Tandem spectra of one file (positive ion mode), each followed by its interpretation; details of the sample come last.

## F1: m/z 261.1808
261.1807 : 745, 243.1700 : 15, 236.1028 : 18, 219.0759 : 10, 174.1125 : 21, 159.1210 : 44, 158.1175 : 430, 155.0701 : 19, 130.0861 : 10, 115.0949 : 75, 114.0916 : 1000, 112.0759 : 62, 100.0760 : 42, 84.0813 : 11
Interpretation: C12H25N2O4+; most likely C12H24N2O4 as [M+H]+. No structure assigned. (p = 0.97). RT = 0.6 min.
Annotated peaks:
100.0760 C5H10NO+
112.0759 C6H10NO+
114.0916 C6H12NO+
158.1175 C8H16NO2+
261.1807 C12H25N2O4+ precursor
Structure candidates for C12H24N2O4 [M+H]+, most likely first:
[O-][N+]1(CCOCCN2CCOCC2)CCOCC1 (in silico) (12%)
other (88%)

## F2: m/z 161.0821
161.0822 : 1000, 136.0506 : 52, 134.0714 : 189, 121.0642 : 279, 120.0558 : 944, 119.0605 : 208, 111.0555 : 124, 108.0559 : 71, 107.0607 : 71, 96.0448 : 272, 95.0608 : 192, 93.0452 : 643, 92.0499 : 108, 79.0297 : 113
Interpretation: Ion formula C8H9N4+; adduct and structure open. (p = 1.00). RT = 0.1 min.
Annotated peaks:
79.0297 C4H3N2+ (loss of C4H6N2)
92.0499 C6H6N+ (loss of C2H3N3)
93.0452 C5H5N2+ (loss of C3H4N2)
95.0608 C5H7N2+ (loss of C3H2N2)
107.0607 C6H7N2+ (loss of C2H2N2)
108.0559 C5H6N3+ (loss of C3H3N)
119.0605 C7H7N2+ (loss of CH2N2)
120.0558 C6H6N3+ (loss of C2H3N)
134.0714 C7H8N3+ (loss of HCN)
161.0822 C8H9N4+ precursor

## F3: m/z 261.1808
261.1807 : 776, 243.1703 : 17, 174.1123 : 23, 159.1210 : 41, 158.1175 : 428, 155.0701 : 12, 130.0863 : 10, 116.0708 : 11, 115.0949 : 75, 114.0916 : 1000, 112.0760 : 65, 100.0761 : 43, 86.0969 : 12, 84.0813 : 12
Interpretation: C12H25N2O4+; most likely C12H24N2O4 as [M+H]+. No structure assigned. (p = 0.97). RT = 0.5 min.
Annotated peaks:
100.0761 C5H10NO+
112.0760 C6H10NO+
114.0916 C6H12NO+
158.1175 C8H16NO2+
261.1807 C12H25N2O4+ precursor
Structure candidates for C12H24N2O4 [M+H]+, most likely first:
[O-][N+]1(CCOCCN2CCOCC2)CCOCC1 (in silico) (12%)
other (88%)

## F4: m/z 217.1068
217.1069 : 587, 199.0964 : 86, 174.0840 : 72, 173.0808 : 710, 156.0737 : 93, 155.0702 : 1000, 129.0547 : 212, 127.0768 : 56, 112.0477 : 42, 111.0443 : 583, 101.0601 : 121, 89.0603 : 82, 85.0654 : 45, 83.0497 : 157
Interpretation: Ion formula C10H17O5+; adduct and structure open. May be an in-source fragment. (p = 0.99). RT = 0.0 min.
Annotated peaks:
83.0497 C5H7O+
85.0654 C5H9O+
89.0603 C4H9O2+
101.0601 C5H9O2+
111.0443 C6H7O2+
127.0768 C7H11O2+ (loss of C3H6O3)
129.0547 C6H9O3+ (loss of C4H8O2)
173.0808 C8H13O4+ (loss of C2H4O)
199.0964 C10H15O4+ (loss of H2O)
217.1069 C10H17O5+ precursor

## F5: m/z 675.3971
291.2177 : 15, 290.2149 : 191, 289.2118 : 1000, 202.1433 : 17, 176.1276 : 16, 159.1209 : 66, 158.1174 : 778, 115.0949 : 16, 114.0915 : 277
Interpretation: Not annotated. RT = 0.4 min

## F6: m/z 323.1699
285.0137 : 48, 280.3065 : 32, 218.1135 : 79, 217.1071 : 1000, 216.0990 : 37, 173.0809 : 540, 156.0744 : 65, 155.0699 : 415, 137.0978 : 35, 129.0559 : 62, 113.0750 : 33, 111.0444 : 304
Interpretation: Ion formula C14H27O8+; adduct and structure open. Likely class: Fatty Acyls. (p = 0.98). RT = 0.1 min.
Annotated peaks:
111.0444 C6H7O2+
129.0559 C6H9O3+
173.0809 C8H13O4+
217.1071 C10H17O5+

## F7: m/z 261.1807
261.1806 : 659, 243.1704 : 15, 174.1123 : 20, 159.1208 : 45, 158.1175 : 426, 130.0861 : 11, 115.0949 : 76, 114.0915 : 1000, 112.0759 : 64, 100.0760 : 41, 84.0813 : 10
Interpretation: C12H25N2O4+; most likely C12H24N2O4 as [M+H]+. No structure assigned. (p = 0.97). RT = 0.4 min.
Annotated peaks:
100.0760 C5H10NO+
112.0759 C6H10NO+
114.0915 C6H12NO+
158.1175 C8H16NO2+
261.1806 C12H25N2O4+ precursor
Structure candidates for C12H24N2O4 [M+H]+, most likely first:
[O-][N+]1(CCOCCN2CCOCC2)CCOCC1 (in silico) (12%)
other (88%)

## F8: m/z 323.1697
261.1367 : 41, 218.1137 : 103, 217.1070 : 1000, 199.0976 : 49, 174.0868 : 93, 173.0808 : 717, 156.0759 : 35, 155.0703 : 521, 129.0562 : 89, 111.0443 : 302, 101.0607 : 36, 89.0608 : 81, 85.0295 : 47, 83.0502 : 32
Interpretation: Ion formula C14H27O8+; adduct and structure open. (p = 0.98). RT = 0.3 min.
Annotated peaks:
85.0295 C4H5O2+
89.0608 C4H9O2+
111.0443 C6H7O2+
129.0562 C6H9O3+
173.0808 C8H13O4+
217.1070 C10H17O5+
261.1367 C12H21O6+ (loss of C2H6O2)

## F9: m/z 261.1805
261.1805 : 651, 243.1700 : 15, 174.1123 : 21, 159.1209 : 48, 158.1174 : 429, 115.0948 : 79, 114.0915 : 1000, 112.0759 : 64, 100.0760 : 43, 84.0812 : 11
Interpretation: C12H25N2O4+; most likely C12H24N2O4 as [M+H]+. No structure assigned. (p = 0.97). RT = 0.3 min.
Annotated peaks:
100.0760 C5H10NO+
112.0759 C6H10NO+
114.0915 C6H12NO+
158.1174 C8H16NO2+
261.1805 C12H25N2O4+ precursor
Structure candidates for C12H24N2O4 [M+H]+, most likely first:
[O-][N+]1(CCOCCN2CCOCC2)CCOCC1 (in silico) (12%)
other (88%)

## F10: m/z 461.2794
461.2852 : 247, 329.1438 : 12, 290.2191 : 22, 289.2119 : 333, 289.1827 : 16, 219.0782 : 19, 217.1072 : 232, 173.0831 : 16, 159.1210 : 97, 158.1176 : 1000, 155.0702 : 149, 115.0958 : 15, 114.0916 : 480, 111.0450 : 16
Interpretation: Unknown. RT = 0.5 min

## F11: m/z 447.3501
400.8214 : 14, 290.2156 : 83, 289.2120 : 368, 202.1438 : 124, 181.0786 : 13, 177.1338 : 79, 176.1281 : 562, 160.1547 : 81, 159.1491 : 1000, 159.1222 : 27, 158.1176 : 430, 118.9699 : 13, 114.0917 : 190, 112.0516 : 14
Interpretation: Unassigned. RT = 0.3 min

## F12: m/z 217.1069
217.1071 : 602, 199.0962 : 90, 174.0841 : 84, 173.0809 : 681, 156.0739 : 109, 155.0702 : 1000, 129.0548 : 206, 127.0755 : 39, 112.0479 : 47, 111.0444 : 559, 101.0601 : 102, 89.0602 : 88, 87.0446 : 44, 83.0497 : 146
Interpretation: Ion formula C10H17O5+; adduct and structure open. May be an in-source fragment. (p = 0.99). RT = 0.1 min.
Annotated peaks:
83.0497 C5H7O+
87.0446 C4H7O2+
89.0602 C4H9O2+
101.0601 C5H9O2+
111.0444 C6H7O2+
129.0548 C6H9O3+ (loss of C4H8O2)
173.0809 C8H13O4+ (loss of C2H4O)
199.0962 C10H15O4+ (loss of H2O)
217.1071 C10H17O5+ precursor

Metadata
Species: Homo sapiens
Instrument: Q Exactive
Study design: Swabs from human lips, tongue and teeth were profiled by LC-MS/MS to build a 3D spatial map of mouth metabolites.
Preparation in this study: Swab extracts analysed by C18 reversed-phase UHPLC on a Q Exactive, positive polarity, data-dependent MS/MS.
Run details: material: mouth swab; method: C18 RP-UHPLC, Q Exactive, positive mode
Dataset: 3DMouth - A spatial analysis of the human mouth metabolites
Tags: Human, Swab, Mouth, Teeth
Repository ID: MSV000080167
